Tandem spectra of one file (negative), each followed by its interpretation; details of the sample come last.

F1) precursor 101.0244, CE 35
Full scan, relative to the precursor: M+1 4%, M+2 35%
Strong (>10%): [57.0342 [C3H5O- (CO2 lost)] 59.0135 [C2H3O2- (C2H2O lost)] 60.0168 101.0241 [C4H5O3- (precursor)]]
Weak (<10%): [55.0187 [C3H3O- (CH2O2 lost)] 64.0065 73.0291 [C3H5O2- (CO lost)] 83.0134 [C4H3O2- (H2O lost)] 84.9509]
ID: The ion is C4H5O3-. Observed at 0.2 min.

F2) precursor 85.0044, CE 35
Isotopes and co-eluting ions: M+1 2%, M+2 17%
Strong (>10%): [85.0040 [C2HN2O2- (precursor)]]
Weak (<10%): [57.9931 [CNO2- (HCN lost)] 71.9759]
ID: Likely formula C2H2N2O2 ([M-H]-, ion C2HN2O2-). Observed at 0.2 min.

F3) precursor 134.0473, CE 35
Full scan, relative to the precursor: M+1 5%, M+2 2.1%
Strong (>10%): [92.0251 [C4H2N3- (CH2N2 lost)] 107.0359 [C4H3N4- (HCN lost)] 134.0468 [C5H4N5- (precursor)]]
Weak (<10%): [65.0142 [C3HN2- (C2H3N3 lost)] 80.9648]
ID: Neutral formula C5H5N5 ([M-H]-); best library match Adenine, SMILES Nc1ncnc2[nH]cnc12. Isomers are not excluded. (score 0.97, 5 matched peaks). Observed at 0.2 min.

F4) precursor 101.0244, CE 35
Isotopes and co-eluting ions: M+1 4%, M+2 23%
Strong (>10%): [57.0342 [C3H5O- (CO2 lost)] 59.0135 [C2H3O2- (C2H2O lost)] 60.0168 101.0240 [C4H5O3- (precursor)]]
Weak (<10%): [55.0187 [C3H3O- (CH2O2 lost)] 73.0291 [C3H5O2- (CO lost)] 84.9509]
ID: The ion is C4H5O3-. Observed at 0.2 min.

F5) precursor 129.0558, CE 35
Strong (>10%): [57.0342 [C3H5O- (C3H4O2 lost)] 59.0135 [C2H3O2- (C4H6O lost)] 60.0088 81.0344 [C5H5O- (CH4O2 lost)] 83.0499 [C5H7O- (CH2O2 lost)] 85.0292 [C4H5O2- (C2H4O lost)] 85.0655 [C5H9O- (CO2 lost)] 87.0084 [C3H3O3- (C3H6 lost)] 111.0447 [C6H7O2- (H2O lost)] 129.0553 [C6H9O3- (precursor)]]
Weak (<10%): [55.0186 [C3H3O- (C3H6O2 lost)] 73.0293 [C3H5O2- (C3H4O lost)] 84.9429 102.0097]
ID: The ion is C6H9O3-. Observed at 0.3 min.

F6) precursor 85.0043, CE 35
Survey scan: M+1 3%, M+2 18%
Strong (>10%): [85.0041 [C2HN2O2- (precursor)]]
Weak (<10%): [57.0343 57.9932 [CNO2- (HCN lost)] 68.0015 [C2N2O-•]]
ID: Likely formula C2H2N2O2 ([M-H]-, ion C2HN2O2-). Observed at 0.3 min.

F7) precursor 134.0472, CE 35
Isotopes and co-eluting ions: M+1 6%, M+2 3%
Strong (>10%): [92.0251 [C4H2N3- (CH2N2 lost)] 107.0360 [C4H3N4- (HCN lost)] 134.0468 [C5H4N5- (precursor)]]
Weak (<10%): [65.0142 [C3HN2- (C2H3N3 lost)] 80.9649]
ID: C5H5N5, seen as [M-H]-; assigned to Adenine, Nc1nc[nH]c2ncnc1-2. Observed at 0.3 min.
Chance of each structure for C5H5N5 [M-H]-: Adenine, Nc1nc[nH]c2ncnc1-2: 0.95; something else: 0.05

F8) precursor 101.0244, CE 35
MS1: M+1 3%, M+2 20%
Strong (>10%): [57.0343 [C3H5O- (CO2 lost)] 59.0136 [C2H3O2- (C2H2O lost)] 60.0169 101.0241 [C4H5O3- (precursor)]]
Weak (<10%): [55.0187 [C3H3O- (CH2O2 lost)]]
ID: The ion is C4H5O3-. Observed at 0.3 min.

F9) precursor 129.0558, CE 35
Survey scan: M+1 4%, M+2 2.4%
Strong (>10%): [57.0343 [C3H5O- (C3H4O2 lost)] 58.0297 59.0135 [C2H3O2- (C4H6O lost)] 60.0088 73.0294 [C3H5O2- (C3H4O lost)] 81.0344 [C5H5O- (CH4O2 lost)] 83.0500 [C5H7O- (CH2O2 lost)] 85.0292 [C4H5O2- (C2H4O lost)] 85.0656 [C5H9O- (CO2 lost)] 87.0085 [C3H3O3- (C3H6 lost)] 111.0448 [C6H7O2- (H2O lost)] 129.0554 [C6H9O3- (precursor)]]
Weak (<10%): [86.0246 95.8847]
ID: The ion is C6H9O3-. Observed at 0.4 min.

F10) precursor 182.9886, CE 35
Strong (>10%): [68.9954 [CF3-] 112.9851 [C2F3O2- (CHF3 lost)]]
Weak (<10%): [61.9880]
ID: The ion is C3HF6O2-. Likely class: Organooxygen compounds. Observed at 0.4 min.

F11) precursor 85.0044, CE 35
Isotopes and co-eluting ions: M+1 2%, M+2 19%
Strong (>10%): [85.0039 [C2HN2O2- (precursor)]]
Weak (<10%): [57.9931 [CNO2- (HCN lost)] 68.0014 [C2N2O-•]]
ID: Likely formula C2H2N2O2 ([M-H]-, ion C2HN2O2-). Observed at 0.4 min.
Chance of each structure for C2H2N2O2 [M-H]-: 1-cyano-N-hydroxyformamide, N#CC(=O)NO: 0.50; Furoxan, [O-][n+]1ccno1: 0.07; something else: 0.43

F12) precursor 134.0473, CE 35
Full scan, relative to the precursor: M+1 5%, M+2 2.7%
Strong (>10%): [92.0252 [C4H2N3- (CH2N2 lost)] 107.0361 [C4H3N4- (HCN lost)] 134.0469 [C5H4N5- (precursor)]]
Weak (<10%): [65.0142 [C3HN2- (C2H3N3 lost)]]
ID: [M-H]- of Adenine (C5H5N5); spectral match. [nH]1cnc2c(N)ncnc12. Observed at 0.4 min.

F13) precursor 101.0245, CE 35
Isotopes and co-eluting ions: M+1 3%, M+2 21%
Strong (>10%): [57.0343 [C3H5O- (CO2 lost)] 59.0135 [C2H3O2- (C2H2O lost)] 60.0169 101.0241 [C4H5O3- (precursor)]]
Weak (<10%): [55.0186 [C3H3O- (CH2O2 lost)] 73.0294 [C3H5O2- (CO lost)] 84.9511 87.0828 90.9217 95.0797]
ID: The ion is C4H5O3-. Observed at 0.4 min.

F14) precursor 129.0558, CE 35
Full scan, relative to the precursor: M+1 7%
Strong (>10%): [57.0343 [C3H5O- (C3H4O2 lost)] 59.0135 [C2H3O2- (C4H6O lost)] 60.0088 68.9980 [C3HO2- (C3H8O lost)] 69.0092 81.0343 [C5H5O- (CH4O2 lost)] 83.0499 [C5H7O- (CH2O2 lost)] 85.0292 [C4H5O2- (C2H4O lost)] 85.0656 [C5H9O- (CO2 lost)] 87.0084 [C3H3O3- (C3H6 lost)] 111.0449 [C6H7O2- (H2O lost)] 129.0554 [C6H9O3- (precursor)]]
Weak (<10%): [82.9132 91.0041]
ID: The ion is C6H9O3-. Observed at 0.4 min.

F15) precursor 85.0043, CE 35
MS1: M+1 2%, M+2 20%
Strong (>10%): [85.0040 [C2HN2O2- (precursor)]]
Weak (<10%): [51.0210 57.9931 [CNO2- (HCN lost)] 68.0013 [C2N2O-•]]
ID: Likely formula C2H2N2O2 ([M-H]-, ion C2HN2O2-). Observed at 0.4 min.

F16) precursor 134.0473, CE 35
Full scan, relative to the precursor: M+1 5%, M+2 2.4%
Strong (>10%): [92.0251 [C4H2N3- (CH2N2 lost)] 107.0360 [C4H3N4- (HCN lost)] 134.0467 [C5H4N5- (precursor)]]
Weak (<10%): [65.0142 [C3HN2- (C2H3N3 lost)] 80.9648]
ID: C5H5N5, seen as [M-H]-; assigned to Adenine, Nc1nc[nH]c2ncnc1-2. Observed at 0.5 min.
Chance of each structure for C5H5N5 [M-H]-: Adenine, Nc1nc[nH]c2ncnc1-2: 0.95; something else: 0.05

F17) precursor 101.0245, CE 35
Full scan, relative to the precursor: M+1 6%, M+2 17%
Strong (>10%): [57.0343 [C3H5O- (CO2 lost)] 59.0136 [C2H3O2- (C2H2O lost)] 60.0169 101.0241 [C4H5O3- (precursor)]]
Weak (<10%): [55.0187 [C3H3O- (CH2O2 lost)] 59.9670 84.9509]
ID: The ion is C4H5O3-. Observed at 0.5 min.

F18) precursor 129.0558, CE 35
Strong (>10%): [57.0342 [C3H5O- (C3H4O2 lost)] 58.0295 59.0135 [C2H3O2- (C4H6O lost)] 60.0087 73.0292 [C3H5O2- (C3H4O lost)] 81.0343 [C5H5O- (CH4O2 lost)] 83.0499 [C5H7O- (CH2O2 lost)] 85.0291 [C4H5O2- (C2H4O lost)] 85.0655 [C5H9O- (CO2 lost)] 87.0085 [C3H3O3- (C3H6 lost)] 101.0240 [C4H5O3- (C2H4 lost)] 102.0096 111.0447 [C6H7O2- (H2O lost)] 129.0553 [C6H9O3- (precursor)]]
ID: The ion is C6H9O3-. Observed at 0.5 min.

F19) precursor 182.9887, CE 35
Strong (>10%): [68.9954 [CF3-] 112.9852 [C2F3O2- (CHF3 lost)]]
Weak (<10%): [61.9880]
ID: The ion is C3HF6O2-. Likely class: Organooxygen compounds. Observed at 0.5 min.

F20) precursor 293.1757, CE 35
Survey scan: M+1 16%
Strong (>10%): [61.9881 192.1153 [C12H16O2-•] 193.1594 [C13H21O-] 214.9135 220.1463 [C14H20O2-•] 221.1541 [C14H21O2- (C3H4O2 lost)] 232.9243 236.1049 [C13H16O4-•] 274.8803 293.1764 [C17H25O4- (precursor)]]
Weak (<10%): [96.9599 177.0917 [C11H13O2-] 205.1230 [C13H17O2- (C4H8O2 lost)] 275.8798]
ID: The ion is C17H25O4-. Observed at 0.6 min.

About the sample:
Organism: Homo sapiens
MS platform: Thermo Orbitrap Fusion Lumos Tribrid
Preparation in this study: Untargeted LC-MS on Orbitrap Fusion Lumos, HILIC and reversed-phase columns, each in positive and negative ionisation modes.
Method: HILIC negative mode
Clinical group: leukemia
Material: pre-infusion CD19 CAR-T cells
Sample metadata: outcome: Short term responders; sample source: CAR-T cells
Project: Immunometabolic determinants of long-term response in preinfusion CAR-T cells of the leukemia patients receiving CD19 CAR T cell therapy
